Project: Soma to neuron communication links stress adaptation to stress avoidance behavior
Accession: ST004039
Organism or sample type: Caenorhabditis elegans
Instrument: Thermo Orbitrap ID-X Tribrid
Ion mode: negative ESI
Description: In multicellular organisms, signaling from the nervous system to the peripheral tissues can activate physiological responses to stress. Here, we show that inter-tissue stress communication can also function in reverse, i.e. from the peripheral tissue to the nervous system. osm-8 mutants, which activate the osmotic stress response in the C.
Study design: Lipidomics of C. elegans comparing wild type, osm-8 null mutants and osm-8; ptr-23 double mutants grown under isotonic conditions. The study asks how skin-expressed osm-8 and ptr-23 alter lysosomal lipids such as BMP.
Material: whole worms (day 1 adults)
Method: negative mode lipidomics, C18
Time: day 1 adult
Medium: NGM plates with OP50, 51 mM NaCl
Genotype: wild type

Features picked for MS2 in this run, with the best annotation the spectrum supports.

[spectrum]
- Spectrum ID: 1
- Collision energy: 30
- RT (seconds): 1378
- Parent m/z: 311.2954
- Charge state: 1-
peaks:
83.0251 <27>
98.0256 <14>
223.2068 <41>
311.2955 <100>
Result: Ion formula C20H39O2-; adduct and structure open. (p = 0.99).
Peaks: 223.2068 = C15H27O- loss of C5H12O; 311.2955 = C20H39O2- (precursor)

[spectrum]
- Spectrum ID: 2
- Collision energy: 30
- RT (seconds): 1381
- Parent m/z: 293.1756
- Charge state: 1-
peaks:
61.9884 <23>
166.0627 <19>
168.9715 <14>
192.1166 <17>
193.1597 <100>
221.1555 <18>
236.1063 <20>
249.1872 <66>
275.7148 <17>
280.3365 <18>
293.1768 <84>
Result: Ion formula C17H25O4-; adduct and structure open. (p = 0.99).
Peaks: 166.0627 = C9H10O3-•; 193.1597 = C13H21O-; 221.1555 = C14H21O2- loss of C3H4O2; 236.1063 = C13H16O4-•; 293.1768 = C17H25O4- (precursor)

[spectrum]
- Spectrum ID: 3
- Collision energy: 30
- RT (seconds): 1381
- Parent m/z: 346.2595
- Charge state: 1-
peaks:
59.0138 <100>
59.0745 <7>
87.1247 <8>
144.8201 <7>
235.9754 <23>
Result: Ion formula C18H36NO5-; adduct and structure open. (p = 0.96).
Peaks: 59.0138 = C2H3O2-

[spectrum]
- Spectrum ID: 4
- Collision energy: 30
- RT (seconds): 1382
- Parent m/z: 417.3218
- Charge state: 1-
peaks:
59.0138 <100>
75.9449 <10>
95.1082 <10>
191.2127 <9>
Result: Ion formula C23H45O6-; adduct and structure open. (p = 0.94).
Peaks: 59.0138 = C2H3O2-

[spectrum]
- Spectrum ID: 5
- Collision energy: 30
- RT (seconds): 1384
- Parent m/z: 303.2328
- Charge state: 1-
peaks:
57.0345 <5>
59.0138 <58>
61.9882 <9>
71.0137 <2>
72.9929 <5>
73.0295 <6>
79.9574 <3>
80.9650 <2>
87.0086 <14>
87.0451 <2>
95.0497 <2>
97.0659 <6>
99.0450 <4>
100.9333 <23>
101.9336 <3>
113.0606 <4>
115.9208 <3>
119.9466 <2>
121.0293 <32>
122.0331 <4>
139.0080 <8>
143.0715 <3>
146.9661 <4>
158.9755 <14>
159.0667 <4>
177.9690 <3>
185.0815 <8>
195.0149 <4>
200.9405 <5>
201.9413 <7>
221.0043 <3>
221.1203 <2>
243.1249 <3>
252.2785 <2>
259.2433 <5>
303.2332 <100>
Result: Ion formula C20H31O2-; adduct and structure open. (p = 0.97).
Peaks: 57.0345 = C3H5O-; 59.0138 = C2H3O2-; 73.0295 = C3H5O2-; 97.0659 = C6H9O-; 99.0450 = C5H7O2-; 113.0606 = C6H9O2-; 121.0293 = C7H5O2-; 259.2433 = C19H31- loss of CO2; 303.2332 = C20H31O2- (precursor)

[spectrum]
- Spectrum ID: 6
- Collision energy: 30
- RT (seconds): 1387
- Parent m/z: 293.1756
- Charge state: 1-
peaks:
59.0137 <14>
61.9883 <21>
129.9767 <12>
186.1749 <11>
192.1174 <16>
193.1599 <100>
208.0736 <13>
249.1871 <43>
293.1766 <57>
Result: Ion formula C17H25O4-; adduct and structure open. (p = 0.99).
Peaks: 59.0137 = C2H3O2-; 193.1599 = C13H21O-; 208.0736 = C11H12O4-•; 293.1766 = C17H25O4- (precursor)

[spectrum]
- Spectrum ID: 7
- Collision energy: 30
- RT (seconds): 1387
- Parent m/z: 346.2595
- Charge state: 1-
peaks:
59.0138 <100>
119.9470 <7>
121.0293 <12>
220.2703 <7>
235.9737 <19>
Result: Ion formula C18H36NO5-; adduct and structure open. (p = 0.98).
Peaks: 59.0138 = C2H3O2-; 121.0293 = C7H5O2-
Chance of each structure for C16H33NO3 [M+CH3COO]-: 0.28 Lauryl diethanolamide, CCCCCCCCCCCC(=O)N(CCO)CCO; 0.04 N-[2-(2-hydroxyethoxy)ethyl]dodecanamide, CCCCCCCCCCCC(=O)NCCOCCO; 0.68 none of these

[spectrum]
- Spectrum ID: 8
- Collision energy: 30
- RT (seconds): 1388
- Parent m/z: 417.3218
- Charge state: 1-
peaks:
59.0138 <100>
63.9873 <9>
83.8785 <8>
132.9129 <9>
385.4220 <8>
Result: Ion formula C23H45O6-; adduct and structure open. (p = 0.96).
Peaks: 59.0138 = C2H3O2-

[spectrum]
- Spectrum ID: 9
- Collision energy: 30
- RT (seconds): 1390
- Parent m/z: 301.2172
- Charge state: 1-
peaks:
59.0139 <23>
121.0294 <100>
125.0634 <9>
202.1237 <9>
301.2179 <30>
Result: Ion C20H29O2-, likely [M-H]- of C20H30O2; structure open. (p = 0.97).
Peaks: 59.0139 = C2H3O2-; 121.0294 = C7H5O2-; 301.2179 = C20H29O2- (precursor)

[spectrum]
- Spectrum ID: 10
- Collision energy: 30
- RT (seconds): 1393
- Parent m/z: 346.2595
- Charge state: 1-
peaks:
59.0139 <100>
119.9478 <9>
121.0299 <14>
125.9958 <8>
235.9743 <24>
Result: Ion formula C18H36NO5-; adduct and structure open. (p = 0.98).
Peaks: 59.0139 = C2H3O2-; 121.0299 = C7H5O2-
Chance of each structure for C16H33NO3 [M+CH3COO]-: 0.28 Lauryl diethanolamide, CCCCCCCCCCCC(=O)N(CCO)CCO; 0.04 N-[2-(2-hydroxyethoxy)ethyl]dodecanamide, CCCCCCCCCCCC(=O)NCCOCCO; 0.68 none of these

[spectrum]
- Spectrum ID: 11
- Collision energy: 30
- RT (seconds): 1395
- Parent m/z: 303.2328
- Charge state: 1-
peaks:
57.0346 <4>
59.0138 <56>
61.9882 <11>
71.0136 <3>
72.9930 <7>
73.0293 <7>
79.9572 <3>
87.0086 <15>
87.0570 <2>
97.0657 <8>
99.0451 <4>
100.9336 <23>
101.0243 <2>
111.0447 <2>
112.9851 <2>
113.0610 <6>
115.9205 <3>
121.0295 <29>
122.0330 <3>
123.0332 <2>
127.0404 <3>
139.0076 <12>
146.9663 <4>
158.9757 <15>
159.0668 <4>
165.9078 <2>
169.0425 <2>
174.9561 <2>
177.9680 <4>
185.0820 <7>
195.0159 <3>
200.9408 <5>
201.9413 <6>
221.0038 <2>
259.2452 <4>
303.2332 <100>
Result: Ion formula C20H31O2-; adduct and structure open. (p = 0.97).
Peaks: 57.0346 = C3H5O-; 59.0138 = C2H3O2-; 71.0136 = C3H3O2-; 73.0293 = C3H5O2-; 97.0657 = C6H9O-; 99.0451 = C5H7O2-; 113.0610 = C6H9O2-; 121.0295 = C7H5O2-; 303.2332 = C20H31O2- (precursor)

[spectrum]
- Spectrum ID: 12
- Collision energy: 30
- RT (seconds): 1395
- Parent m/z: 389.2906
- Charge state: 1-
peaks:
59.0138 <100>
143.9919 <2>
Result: Ion formula C21H41O6-; adduct and structure open. (p = 0.90).
Peaks: 59.0138 = C2H3O2-

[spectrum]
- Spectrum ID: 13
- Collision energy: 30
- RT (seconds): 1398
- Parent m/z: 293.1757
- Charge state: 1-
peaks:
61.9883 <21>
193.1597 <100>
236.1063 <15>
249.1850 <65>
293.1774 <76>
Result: Ion formula C17H25O4-; adduct and structure open. (p = 0.99).
Peaks: 193.1597 = C13H21O-; 236.1063 = C13H16O4-•; 249.1850 = C16H25O2- loss of CO2; 293.1774 = C17H25O4- (precursor)

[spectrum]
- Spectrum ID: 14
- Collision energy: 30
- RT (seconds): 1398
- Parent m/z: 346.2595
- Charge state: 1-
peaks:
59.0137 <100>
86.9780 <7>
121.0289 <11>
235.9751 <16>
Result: Ion formula C18H36NO5-; adduct and structure open. (p = 0.98).
Peaks: 59.0137 = C2H3O2-; 121.0289 = C7H5O2-
Chance of each structure for C16H33NO3 [M+CH3COO]-: 0.28 Lauryl diethanolamide, CCCCCCCCCCCC(=O)N(CCO)CCO; 0.04 N-[2-(2-hydroxyethoxy)ethyl]dodecanamide, CCCCCCCCCCCC(=O)NCCOCCO; 0.68 none of these

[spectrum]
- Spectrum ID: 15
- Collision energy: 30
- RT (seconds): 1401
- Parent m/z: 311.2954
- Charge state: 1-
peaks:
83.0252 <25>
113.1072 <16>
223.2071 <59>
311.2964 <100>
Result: Ion formula C20H39O2-; adduct and structure open. (p = 0.96).
Peaks: 223.2071 = C15H27O- loss of C5H12O; 311.2964 = C20H39O2- (precursor)

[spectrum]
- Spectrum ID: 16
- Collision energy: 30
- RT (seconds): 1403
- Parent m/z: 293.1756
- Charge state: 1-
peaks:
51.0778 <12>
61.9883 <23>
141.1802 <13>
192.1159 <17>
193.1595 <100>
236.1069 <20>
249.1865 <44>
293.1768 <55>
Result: Ion formula C17H25O4-; adduct and structure open. (p = 0.99).
Peaks: 192.1159 = C12H16O2-•; 193.1595 = C13H21O-; 249.1865 = C16H25O2- loss of CO2; 293.1768 = C17H25O4- (precursor)

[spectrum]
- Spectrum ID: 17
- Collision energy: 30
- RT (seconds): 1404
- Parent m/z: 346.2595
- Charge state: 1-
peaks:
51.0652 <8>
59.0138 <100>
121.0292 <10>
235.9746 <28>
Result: Ion formula C18H36NO5-; adduct and structure open. (p = 0.98).
Peaks: 59.0138 = C2H3O2-; 121.0292 = C7H5O2-
Chance of each structure for C16H33NO3 [M+CH3COO]-: 0.28 Lauryl diethanolamide, CCCCCCCCCCCC(=O)N(CCO)CCO; 0.04 N-[2-(2-hydroxyethoxy)ethyl]dodecanamide, CCCCCCCCCCCC(=O)NCCOCCO; 0.68 none of these

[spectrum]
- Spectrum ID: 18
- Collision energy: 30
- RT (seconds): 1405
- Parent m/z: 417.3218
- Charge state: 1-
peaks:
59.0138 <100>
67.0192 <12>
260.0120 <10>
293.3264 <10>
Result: Ion formula C23H45O6-; adduct and structure open. (p = 0.92).
Peaks: 59.0138 = C2H3O2-; 67.0192 = C4H3O-
